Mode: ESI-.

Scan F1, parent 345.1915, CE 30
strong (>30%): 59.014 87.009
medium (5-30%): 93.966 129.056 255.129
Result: The ion is C17H29O7-. (p = 0.93). Retention 2.4 min.
Peaks: m/z 59.014 C2H3O2- | m/z 87.009 C3H3O3- | m/z 129.056 C6H9O3-

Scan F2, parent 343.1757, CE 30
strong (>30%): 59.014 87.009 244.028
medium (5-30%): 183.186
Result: The ion is C17H27O7-. (p = 0.95). Retention 2.4 min.
Peaks: m/z 59.014 C2H3O2- | m/z 87.009 C3H3O3-

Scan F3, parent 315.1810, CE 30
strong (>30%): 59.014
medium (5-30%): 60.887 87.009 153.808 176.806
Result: The ion is C16H27O6-. (p = 0.97). Retention 2.4 min.
Peaks: m/z 59.014 C2H3O2- | m/z 87.009 C3H3O3-

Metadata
Sample origin: Caenorhabditis elegans
MS platform: Thermo Orbitrap ID-X Tribrid
Preparation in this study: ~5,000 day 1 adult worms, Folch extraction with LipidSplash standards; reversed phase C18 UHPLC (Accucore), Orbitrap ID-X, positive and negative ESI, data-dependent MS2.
Material: whole worms (day 1 adults)
Medium: NGM plates with OP50, 51 mM NaCl
Time: day 1 adult
Genotype: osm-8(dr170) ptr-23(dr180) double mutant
Method: negative mode lipidomics, C18
Title: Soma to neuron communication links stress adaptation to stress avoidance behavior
